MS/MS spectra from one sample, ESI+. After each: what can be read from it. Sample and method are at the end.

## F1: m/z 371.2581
{371.2584, 100}(C24H35O3+ (precursor)) {353.2480, 84}(C24H33O2+ (loss of H2O)) {95.0857, 13}(C7H11+) {335.2378, 9}(C24H31O+ (loss of 2 H2O)) {185.1328, 9}(C14H17+)
{211.1496, 9} {145.1011, 8}(C11H13+) {175.1124, 8} {121.1016, 8}(C9H13+) {229.1593, 8}(C16H21O+)
{187.1473, 8}(C14H19+) {171.1175, 7}(C13H15+) {317.2250, 7} {105.0703, 6}(C8H9+) {253.1938, 6}
{119.0861, 6}(C9H11+) {262.1095, 6}
Identity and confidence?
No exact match. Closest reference: 12-Ketolithocholic acid, CC(CCC(=O)O)C1CCC2C3CCC4CC(O)CCC4(C)C3CC(=O)C12C ([M+H-H2O]+ 373.2737), shifted by -2.0157 (-H2). That gives C24H35O3+. The scaffold is a hypothesis. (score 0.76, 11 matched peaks). Eluted at 4.4 min.

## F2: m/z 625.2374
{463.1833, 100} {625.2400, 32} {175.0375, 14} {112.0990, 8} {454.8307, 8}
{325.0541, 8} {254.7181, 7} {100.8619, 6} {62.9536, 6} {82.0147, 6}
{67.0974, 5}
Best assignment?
No annotation. Eluted at 3.2 min.

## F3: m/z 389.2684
{371.2583, 100}(C24H35O3+ (loss of H2O)) {353.2488, 62}(C24H33O2+ (loss of 2 H2O)) {389.2712, 44}(C24H37O4+ (precursor)) {272.2016, 25} {159.1181, 23}
{290.2110, 17} {95.0862, 16}(C7H11+) {157.1030, 15} {145.1019, 15}(C11H13+) {350.8750, 14}
{133.1016, 14}(C10H13+) {223.7701, 13} {335.2369, 13}(C24H31O+ (loss of 3 H2O)) {119.0857, 13}(C9H11+) {116.8488, 13}
{243.8616, 12} {107.0861, 12}(C8H11+) {93.0706, 11}(C7H9+) {68.9311, 10}
Best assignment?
Composition C24H37O4+; not identified further. Class: Steroids and steroid derivatives. (p = 0.96). Eluted at 4.2 min.
Ranked candidates for C24H36O4 [M+H]+: 3beta-Hydroxy-11-oxo-5beta-chol-8-en-24-oic Acid, CC(CCC(=O)O)C1CCC2C3=C(C(=O)CC21C)C1(C)CCC(O)CC1CC3, p=0.07; 3beta-Hydroxy-7-oxochol-5-en-24-oic Acid, CC(CCC(=O)O)C1CCC2C3C(=O)C=C4CC(O)CCC4(C)C3CCC12C, p=0.05; none of these, p=0.88

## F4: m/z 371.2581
{371.2580, 100}(C24H35O3+ (precursor)) {353.2481, 37}(C24H33O2+ (loss of H2O)) {175.1117, 21}(C12H15O+) {335.2361, 17}(C24H31O+ (loss of 2 H2O)) {157.1015, 15}(C12H13+)
{159.1177, 14}(C12H15+) {133.1018, 12}(C10H13+) {95.0860, 12}(C7H11+) {135.1174, 12}(C10H15+) {177.1279, 10}(C12H17O+)
{147.1174, 9}(C11H15+) {131.0860, 9}(C10H11+) {105.0703, 9}(C8H9+) {121.0650, 8}(C8H9O+) {145.1015, 6}(C11H13+)
{163.1125, 5}(C11H15O+) {81.0703, 5}(C6H9+) {107.0859, 5}(C8H11+) {135.0812, 5}(C9H11O+) {173.1326, 4}(C13H17+)
{213.1643, 4}(C16H21+) {93.0701, 4}(C7H9+)
Identity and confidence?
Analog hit: 9-acetyl-17-hydroxy-10,14-dimethyl-20-oxahexacyclo[11.9.0.0<2,10>.0<4,9>.0<14, 19>.0<19,21>]docosane | CC(=O)C12CCCCC1CC1C3CC4OC45CC(O)CCC5(C)C3CCC12C | [M+H-H2O]+ | delta +1.9793 | +O -CH2. That gives C24H35O3+. The link is tentative. Eluted at 4.9 min.

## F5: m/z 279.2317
{279.2343, 100}(C18H31O2+ (precursor)) {81.0701, 76}(C6H9+) {95.0856, 75}(C7H11+) {67.0546, 52}(C5H7+) {109.1011, 48}(C8H13+)
{121.1011, 38}(C9H13+) {261.2212, 36}(C18H29O+ (loss of H2O)) {135.1170, 26}(C10H15+) {123.1169, 26}(C9H15+) {93.0699, 24}(C7H9+)
{107.0855, 23}(C8H11+) {69.0702, 21}(C5H9+) {147.1169, 20}(C11H15+) {79.0546, 19}(C6H7+) {161.1325, 10}(C12H17+)
{133.1012, 9}(C10H13+) {145.1015, 8}(C11H13+) {173.1343, 8} {243.2101, 8}(C18H27+ (loss of 2 H2O)) {149.1325, 7}(C11H17+)
{97.1011, 7}(C7H13+) {55.0547, 7}(C4H7+)
What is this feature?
Lipid FA 18:3 (C18H30O2, [M+H]+), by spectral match. Belongs to fatty acid. Eluted at 4.4 min.

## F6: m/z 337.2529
{337.2528, 100}(C24H33O+ (precursor)) {319.2418, 52}(C24H31+ (loss of H2O)) {209.1329, 35}(C16H17+) {227.1440, 22}(C16H19O+) {211.1480, 15}(C16H19+)
{159.1176, 11}(C12H15+) {309.2578, 10}(C23H33+ (loss of CO)) {81.0699, 10}(C6H9+) {145.1015, 6}(C11H13+) {95.0857, 6}(C7H11+)
{237.1629, 5}(C18H21+) {210.1367, 5} {157.1015, 5}(C12H13+) {225.1639, 5}(C17H21+) {121.1009, 5}(C9H13+)
{227.1786, 4}(C17H23+) {93.0701, 4}(C7H9+) {147.1171, 4}(C11H15+) {143.0854, 4}(C11H11+) {199.1472, 4}(C15H19+)
{239.1790, 4}(C18H23+ (loss of C6H10O)) {105.0700, 3}(C8H9+)
Identity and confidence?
Composition C24H33O+; not identified further. (p = 0.90). Eluted at 4.4 min.

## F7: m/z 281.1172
{133.0648, 100}(C9H9O+) {281.1167, 20}(C18H17O3+ (precursor)) {263.1068, 17}(C18H15O2+ (loss of H2O)) {149.0598, 11}(C9H9O2+) {107.0492, 7}(C7H7O+)
{245.0962, 6}(C18H13O+ (loss of 2 H2O)) {134.0682, 5} {105.0704, 4}
Annotation?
Composition C18H17O3+; not identified further. Class: Furanoid lignans. (p = 0.98). Eluted at 3.6 min.
Ranked candidates for C18H18O4 [M+H-H2O]+: Enterolactone, O=C1OCC(Cc2cccc(O)c2)C1Cc1cccc(O)c1, p=0.30; none of these, p=0.70

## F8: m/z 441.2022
{177.0547, 100}(C10H9O3+ feruloyl acylium) {265.1546, 29}(C14H21N2O3+ (piece *NCCCCNC(=O)C=Cc1ccc(O)c(OC)c1)) {145.0285, 20}(C9H5O2+) {178.0577, 5} {248.1285, 3}(C14H18NO3+ (piece *CCCCNC(=O)C=Cc1ccc(O)c(OC)c1))
{266.1578, 3}
Identity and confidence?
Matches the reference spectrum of Diferuloyl putrescine. Formula C24H28N2O6, ion [M+H]+, structure c1(OC)cc(C=CC(=O)NCCCCNC(=O)C=Cc2ccc(O)c(OC)c2)ccc1O. (Benzenoids / Phenols). Eluted at 3.7 min.

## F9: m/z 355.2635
{355.2636, 100}(C24H35O2+ (precursor)) {199.1481, 15}(C15H19+) {213.1641, 13}(C16H21+) {145.1014, 12}(C11H13+) {81.0702, 11}(C6H9+)
{159.1172, 9}(C12H15+) {107.0858, 9}(C8H11+) {105.0698, 8}(C8H9+) {93.0702, 8}(C7H9+) {133.1010, 8}(C10H13+)
{161.1326, 7}(C12H17+) {147.1168, 7}(C11H15+) {119.0860, 6}(C9H11+) {131.0857, 6}(C10H11+) {173.1330, 6}(C13H17+)
{95.0858, 6}(C7H11+) {157.1017, 5}(C12H13+) {227.1796, 5}(C17H23+) {109.1013, 4}(C8H13+) {121.1015, 4}(C9H13+)
{143.0860, 4}(C11H11+) {175.1485, 4}(C13H19+)
Best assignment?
Composition C24H35O2+; not identified further. Class: Steroids and steroid derivatives. (p = 1.00). Eluted at 3.8 min.

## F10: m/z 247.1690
{247.1692, 100}(C16H23O2+ (precursor)) {201.1637, 97}(C15H21+ (loss of CH2O2)) {145.1017, 41}(C11H13+) {159.1176, 37}(C12H15+ (loss of C4H8O2)) {119.0859, 33}(C9H11+)
{107.0860, 27}(C8H11+) {173.1329, 25}(C13H17+ (loss of C3H6O2)) {81.0704, 13}(C6H9+) {147.1172, 13}(C11H15+) {95.0858, 12}(C7H11+)
{229.1606, 12} {105.0703, 11}(C8H9+) {202.1671, 10} {187.1481, 10}(C14H19+ (loss of C2H4O2)) {93.0704, 9}(C7H9+)
{153.0926, 8} {121.1013, 7}(C9H13+) {190.1779, 7} {91.0549, 7}(C7H7+) {78.9068, 6}
What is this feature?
Composition C16H23O2+; not identified further. (p = 1.00). Eluted at 5.0 min.

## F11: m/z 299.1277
{281.1173, 100}(C18H17O3+ (loss of H2O)) {263.1068, 87}(C18H15O2+ (loss of 2 H2O)) {107.0493, 78}(C7H7O+ (piece *Cc1cccc(O)c1)) {187.0756, 38}(C12H11O2+) {133.0646, 33}(C9H9O+)
{161.0598, 22}(C10H9O2+) {145.0645, 22}(C10H9O+) {239.1067, 17}(C16H15O2+ (loss of C2H4O2)) {163.0391, 8} {299.1285, 7}(C18H19O4+ (precursor))
{282.1199, 6} {235.1117, 6}(C17H15O+ (loss of CH2O2 + H2O)) {179.0707, 6}(C10H11O3+) {253.0849, 5} {149.0610, 5}
{264.1100, 4} {271.0965, 4} {205.0861, 4}(C12H13O3+ (loss of C6H6O)) {114.8577, 3} {213.1062, 3}
{79.9652, 3} {121.0648, 3}
Best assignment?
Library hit: Enterolactone; C18H18O4; [M+H]+; O=C1OCC(Cc2cccc(O)c2)C1Cc1cccc(O)c1. Regioisomers cannot be ruled out by MS2. Class: Lignans, neolignans and related compounds / Furanoid lignans. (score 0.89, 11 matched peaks). Eluted at 3.3 min.

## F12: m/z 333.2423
{333.2425, 100}(C21H33O3+ (precursor)) {147.1175, 15}(C11H15+) {297.2217, 12}(C21H29O+ (loss of 2 H2O)) {95.0855, 9}(C7H11+) {81.0701, 9}(C6H9+)
{159.1173, 7}(C12H15+) {131.0858, 7}(C10H11+) {145.1014, 4}(C11H13+) {215.1429, 4}(C15H19O+) {279.2112, 4}(C21H27+ (loss of 3 H2O))
{173.1327, 3}(C13H17+) {105.0696, 3}(C8H9+) {119.0856, 3}(C9H11+) {197.1334, 3} {135.1171, 3}(C10H15+)
{93.0698, 3}(C7H9+) {107.0857, 3}(C8H11+) {121.1017, 3}(C9H13+) {161.1325, 3}(C12H17+) {85.0650, 2}(C5H9O+)
{143.0846, 2} {67.0546, 2}(C5H7+)
What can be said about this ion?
Composition C21H33O3+; not identified further. Class: Steroids and steroid derivatives. (p = 1.00). Eluted at 3.9 min.

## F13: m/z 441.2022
{177.0549, 100}(C10H9O3+) {145.0281, 26}(C9H5O2+) {265.1559, 23}(C14H21N2O3+) {178.0587, 3} {436.4021, 3}
{248.1289, 3}(C14H18NO3+) {243.9236, 3} {251.1059, 2} {64.9139, 2} {83.0052, 2}
Best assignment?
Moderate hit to Diferuloyl putrescine, COc1cc(C=CC(=O)NCCCCNC(=O)C=Cc2ccc(O)c(OC)c2)ccc1O; C24H28N2O6 as [M+H]+. The formula is firmer than the structure. (Benzenoids / Phenols). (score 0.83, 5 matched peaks). Eluted at 4.1 min.

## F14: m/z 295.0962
{295.0964, 100}(C18H15O4+ (precursor)) {277.0857, 61}(C18H13O3+ (loss of H2O)) {249.0911, 35}(C17H13O2+ (loss of CH2O2)) {259.0755, 15}(C18H11O2+ (loss of 2 H2O)) {107.0492, 12}(C7H7O+)
{231.0804, 6}(C17H11O+ (loss of CH2O2 + H2O)) {221.0962, 3}(C16H13O+ (loss of C2H2O3)) {123.0430, 3} {120.0808, 3}
Identity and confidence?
Composition C18H15O4+; not identified further. (p = 0.99). Eluted at 3.6 min.

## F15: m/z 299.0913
{299.0911, 100}(C17H15O5+ (precursor)) {253.0857, 71}(C16H13O3+ (loss of CH2O2)) {257.0812, 36}(C15H13O4+ (loss of C2H2O)) {225.0912, 32}(C15H13O2+ (loss of C2H2O3)) {271.0969, 23}(C16H15O4+ (loss of CO))
{254.0889, 9} {211.0755, 7}(C14H11O2+ (loss of C3H4O3)) {258.0845, 6} {207.0813, 5}(C15H11O+ (loss of C2H4O4)) {107.0495, 5}(C7H7O+)
{186.8886, 5} {115.9008, 4}
What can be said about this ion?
Composition C17H15O5+; not identified further. (p = 1.00). Eluted at 3.2 min.

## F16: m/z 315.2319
{315.2317, 100}(C21H31O2+ (precursor)) {279.2106, 30}(C21H27+ (loss of 2 H2O)) {297.2204, 16}(C21H29O+ (loss of H2O)) {133.1016, 15}(C10H13+) {135.1167, 12}(C10H15+)
{147.1166, 12}(C11H15+) {109.1016, 12}(C8H13+) {95.0855, 11}(C7H11+) {93.0698, 11}(C7H9+) {173.1327, 11}(C13H17+)
{145.1012, 11}(C11H13+) {171.1174, 10}(C13H15+) {81.0702, 10}(C6H9+) {107.0858, 9}(C8H11+) {91.0546, 9}(C7H7+)
{199.1476, 9}(C15H19+) {303.1343, 9} {275.3040, 8} {52.9062, 5}
Best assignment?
Composition C21H31O2+; not identified further. Class: Steroids and steroid derivatives. (p = 1.00). Eluted at 4.3 min.

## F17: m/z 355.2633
{355.2634, 100}(C24H35O2+ (precursor)) {213.1639, 11}(C16H21+) {159.1169, 10}(C12H15+) {145.1012, 10}(C11H13+) {107.0855, 8}(C8H11+)
{147.1169, 7}(C11H15+) {245.1535, 7}(C16H21O2+) {199.1482, 7}(C15H19+) {105.0701, 7}(C8H9+) {95.0856, 7}(C7H11+)
{337.2527, 6}(C24H33O+ (loss of H2O)) {133.1011, 6}(C10H13+) {227.1793, 6}(C17H23+) {119.0855, 6}(C9H11+) {81.0701, 6}(C6H9+)
{161.1325, 6}(C12H17+) {121.1011, 5}(C9H13+) {185.1324, 5}(C14H17+) {319.2420, 5}(C24H31+ (loss of 2 H2O)) {135.1168, 5}(C10H15+)
{241.1956, 5}(C18H25+) {227.1437, 5}(C16H19O+)
Which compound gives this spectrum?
Composition C24H35O2+; not identified further. Class: Steroids and steroid derivatives. May be an in-source fragment. (p = 1.00). Eluted at 5.0 min.

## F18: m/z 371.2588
{371.2596, 100}(C24H35O3+ (precursor)) {353.2479, 93}(C24H33O2+ (loss of H2O)) {81.0702, 24}(C6H9+) {159.1170, 23}(C12H15+) {335.2350, 22}
{157.1015, 22}(C12H13+) {119.0860, 11}(C9H11+) {105.0698, 10}(C8H9+) {131.0852, 10}(C10H11+) {95.0857, 9}(C7H11+)
{161.1323, 8}(C12H17+) {147.1169, 8}(C11H15+) {253.1951, 8}(C19H25+) {185.1320, 8}(C14H17+) {197.1329, 8}(C15H17+)
{135.1171, 8}(C10H15+) {145.1010, 8}(C11H13+) {173.1334, 7}(C13H17+) {354.2498, 7} {93.0702, 7}(C7H9+)
{107.0856, 7}(C8H11+) {317.2269, 7}(C24H29+ (loss of 3 H2O))
Best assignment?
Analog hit: Muricholic acid | CC(CCC(=O)O)C1CCC2C3C(O)C(O)C4CC(O)CCC4(C)C3CCC12C | [M+H-2H2O]+ | delta -2.0157 | -H2. Ion formula C24H35O3+. The scaffold is a hypothesis. Eluted at 4.0 min.

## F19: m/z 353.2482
{353.2480, 100}(C24H33O2+ (precursor)) {157.1015, 14}(C12H13+) {335.2384, 13}(C24H31O+ (loss of H2O)) {211.1499, 11} {183.1171, 10}(C14H15+)
{159.1172, 10}(C12H15+) {93.0702, 8}(C7H9+) {81.0704, 8}(C6H9+) {95.0855, 8}(C7H11+) {119.0869, 7}
{145.1013, 7}(C11H13+) {133.1017, 7}(C10H13+) {107.0863, 7}(C8H11+) {293.2242, 7} {184.1298, 6}
What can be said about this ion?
Composition C24H33O2+; not identified further. Class: Steroids and steroid derivatives. (p = 0.96). Eluted at 3.8 min.

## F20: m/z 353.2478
{353.2492, 100}(C24H33O2+ (precursor)) {335.2361, 14}(C24H31O+ (loss of H2O)) {157.1018, 12}(C12H13+) {95.0854, 11}(C7H11+) {159.1171, 9}(C12H15+)
{239.1796, 8}(C18H23+) {143.0866, 8} {76.0881, 8} {280.1355, 8} {274.0887, 8}
{50.0597, 5}
Which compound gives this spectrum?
Composition C24H33O2+; not identified further. (p = 0.99). Eluted at 3.7 min.

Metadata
Species: Rattus
Acquired on: Q Exactive
Preparation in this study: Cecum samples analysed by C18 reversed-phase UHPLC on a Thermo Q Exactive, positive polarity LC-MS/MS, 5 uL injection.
Material: cecum
Method: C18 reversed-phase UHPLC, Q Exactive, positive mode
Title: SEED - Rat Cecum
